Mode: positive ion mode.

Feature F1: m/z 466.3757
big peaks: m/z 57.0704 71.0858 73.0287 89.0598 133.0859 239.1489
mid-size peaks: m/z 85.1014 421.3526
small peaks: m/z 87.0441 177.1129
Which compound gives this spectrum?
Likely formula C24H48O7 ([M+NH4]+, ion C24H52NO7+). Confidence 0.90. RT = 440 s.
Assigned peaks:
- 421.3526 = C23H49O6+ (CH3NO lost)
- 239.1489 = C10H23O6+
- 87.0441 = C4H7O2+
- 85.1014 = C6H13+
- 73.0287 = C3H5O2+
- 71.0858 = C5H11+
- 57.0704 = C4H9+
Chance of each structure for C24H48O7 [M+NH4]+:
- CCCCCCCCCCCCCC(=O)OCCOCCOCCOCCOCCO 0.07
- CCCCCCCCCCCCCOCCOCCOCCOCCOCCOC=O (in silico) 0.07
- CCCCCCCCCCCCOCCOCCOCCOCCOCCOC(C)=O 0.04
- something else 0.82

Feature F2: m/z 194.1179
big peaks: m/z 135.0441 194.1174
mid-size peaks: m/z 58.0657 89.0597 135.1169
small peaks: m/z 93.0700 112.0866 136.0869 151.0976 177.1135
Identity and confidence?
Ion formula C11H16NO2+; adduct and structure open. Confidence 0.99. RT = 444 s.
Assigned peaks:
- 194.1174 = C11H16NO2+ (precursor)
- 135.1169 = C10H15+ (CHNO2 lost)
- 135.0441 = C8H7O2+ (C3H9N lost)
- 93.0700 = C7H9+
- 58.0657 = C3H8N+
Chance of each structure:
- (3-carboxyphenyl)methyl-trimethylazanium, C[N+](C)(C)Cc1cccc(C(=O)O)c1 as [M]+ 0.22
- (4-carboxyphenyl)methyl-trimethylazanium, C[N+](C)(C)Cc1ccc(C(=O)O)cc1 as [M]+ 0.17
- 1,3-Benzodioxolylbutanamine, CCC(N)Cc1ccc2c(c1)OCO2 as [M+H]+ 0.11
- C[N+](C)(C)CC(=O)c1ccc(O)cc1 as [M]+ (in silico) 0.03
- something else 0.47

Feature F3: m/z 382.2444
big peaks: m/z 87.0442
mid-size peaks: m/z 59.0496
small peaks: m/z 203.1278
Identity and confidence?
Likely formula C17H32O8 ([M+NH4]+, ion C17H36NO8+). Confidence 0.97. RT = 444 s.
Assigned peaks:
- 87.0442 = C4H7O2+
- 59.0496 = C3H7O+

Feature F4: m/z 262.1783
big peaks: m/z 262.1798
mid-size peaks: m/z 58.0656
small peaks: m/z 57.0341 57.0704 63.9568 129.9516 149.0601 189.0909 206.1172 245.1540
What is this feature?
Ion formula C16H24NO2+; adduct and structure open. Confidence 1.00. RT = 445 s.
Assigned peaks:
- 262.1798 = C16H24NO2+ (precursor)
- 245.1540 = C16H21O2+ (NH3 lost)
- 206.1172 = C12H16NO2+ (C4H8 lost)
- 189.0909 = C12H13O2+ (C4H11N lost)
- 149.0601 = C9H9O2+
- 58.0656 = C3H8N+
- 57.0704 = C4H9+
- 57.0341 = C3H5O+

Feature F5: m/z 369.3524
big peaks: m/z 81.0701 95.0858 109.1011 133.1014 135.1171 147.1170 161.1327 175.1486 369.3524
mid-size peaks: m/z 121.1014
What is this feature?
Ion formula C27H45+; adduct and structure open. Class: Steroids and steroid derivatives. Confidence 1.00. RT = 445 s.
Assigned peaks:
- 369.3524 = C27H45+ (precursor)
- 175.1486 = C13H19+
- 161.1327 = C12H17+
- 147.1170 = C11H15+
- 135.1171 = C10H15+
- 109.1011 = C8H13+
- 95.0858 = C7H11+
- 81.0701 = C6H9+

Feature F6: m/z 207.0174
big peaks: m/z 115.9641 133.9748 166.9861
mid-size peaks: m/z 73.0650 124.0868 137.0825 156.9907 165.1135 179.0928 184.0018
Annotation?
Unknown. RT = 447 s

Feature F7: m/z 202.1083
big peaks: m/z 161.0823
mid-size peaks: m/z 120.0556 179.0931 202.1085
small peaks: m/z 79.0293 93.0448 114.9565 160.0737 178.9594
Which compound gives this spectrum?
Ion formula C10H12N5+; adduct and structure open. Confidence 1.00. RT = 449 s.
Assigned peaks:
- 202.1085 = C10H12N5+ (precursor)
- 161.0823 = C8H9N4+ (C2H3N lost)
- 120.0556 = C6H6N3+ (C4H6N2 lost)
- 93.0448 = C5H5N2+
- 79.0293 = C4H3N2+

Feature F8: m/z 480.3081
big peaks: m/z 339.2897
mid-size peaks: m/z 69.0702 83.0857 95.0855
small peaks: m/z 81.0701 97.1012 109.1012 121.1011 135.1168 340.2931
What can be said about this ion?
Fragments are those of a lysophosphatidylethanolamine. Mass fits LPE 18:1, C23H46NO7P, as [M+H]+. RT = 462 s.
Assigned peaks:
- 339.2897 = C21H39O3+
- 135.1168 = C10H15+
- 109.1012 = C8H13+
- 97.1012 = C7H13+
- 95.0855 = C7H11+
- 83.0857 = C6H11+
- 81.0701 = C6H9+
- 69.0702 = C5H9+

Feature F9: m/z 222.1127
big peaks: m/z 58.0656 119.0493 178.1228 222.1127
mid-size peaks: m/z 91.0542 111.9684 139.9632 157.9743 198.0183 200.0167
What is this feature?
Ion formula C12H16NO3+; adduct and structure open. Confidence 1.00. RT = 488 s.
Assigned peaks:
- 222.1127 = C12H16NO3+ (precursor)
- 178.1228 = C11H16NO+ (CO2 lost)
- 119.0493 = C8H7O+
- 91.0542 = C7H7+
- 58.0656 = C3H8N+
Chance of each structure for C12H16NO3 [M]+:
- C[N+](C)(C)CC(=O)c1ccc(C(=O)O)cc1 (in silico) 0.10
- C[N+](C)(C)C(C(=O)O)C(=O)c1ccccc1 (in silico) 0.10
- something else 0.80

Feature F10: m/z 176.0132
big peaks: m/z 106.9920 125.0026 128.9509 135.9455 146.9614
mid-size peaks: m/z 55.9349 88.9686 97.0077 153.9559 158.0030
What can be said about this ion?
Not annotated. RT = 505 s

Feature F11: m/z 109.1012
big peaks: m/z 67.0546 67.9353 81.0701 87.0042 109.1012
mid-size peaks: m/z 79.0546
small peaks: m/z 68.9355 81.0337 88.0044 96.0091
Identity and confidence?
Ion formula C8H13+; adduct and structure open. Confidence 0.98. RT = 515 s.
Assigned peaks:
- 109.1012 = C8H13+ (precursor)
- 81.0701 = C6H9+ (C2H4 lost)
- 79.0546 = C6H7+ (C2H6 lost)
- 67.0546 = C5H7+ (C3H6 lost)
Chance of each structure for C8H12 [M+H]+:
- 4-Vinylcyclohexene, C=CC1CC=CCC1 0.06
- 1,3-Octadiene, C1=CCCCCC=C1 0.04
- something else 0.90

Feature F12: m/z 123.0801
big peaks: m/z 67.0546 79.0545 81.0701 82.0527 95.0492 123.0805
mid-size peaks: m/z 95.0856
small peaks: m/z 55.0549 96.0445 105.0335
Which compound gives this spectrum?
Ion formula C8H11O+; adduct and structure open. Confidence 0.98. RT = 519 s.
Assigned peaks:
- 95.0856 = C7H11+ (CO lost)
- 95.0492 = C6H7O+ (C2H4 lost)
- 81.0701 = C6H9+ (C2H2O lost)
- 79.0545 = C6H7+ (C2H4O lost)
- 67.0546 = C5H7+ (C3H4O lost)
- 55.0549 = C4H7+ (C4H4O lost)

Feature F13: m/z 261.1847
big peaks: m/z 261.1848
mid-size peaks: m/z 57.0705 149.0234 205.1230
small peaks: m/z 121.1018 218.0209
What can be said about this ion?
Ion formula C17H25O2+; adduct and structure open. Confidence 0.93. RT = 534 s.
Assigned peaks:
- 261.1848 = C17H25O2+ (precursor)
- 205.1230 = C13H17O2+ (C4H8 lost)
- 57.0705 = C4H9+
Chance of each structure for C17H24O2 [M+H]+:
- 4,6-ditert-butyl-7-hydroxy-2,3-dihydroinden-1-one, CC(C)(C)c1cc(C(C)(C)C)c2c(c1O)C(=O)CC2 0.06
- 3-(2,5-ditert-butyl-4-hydroxyphenyl)prop-2-enal, CC(C)(C)c1cc(C=CC=O)c(C(C)(C)C)cc1O 0.04
- something else 0.90

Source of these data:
Source: Homo sapiens
MS platform: Q Exactive
Clinical group: healthy
Material: vagina
Extract: ethanol-water (9:1)
Method: C18 positive ESI, Q Exactive
Project: Amerindians UrbanizationGradient
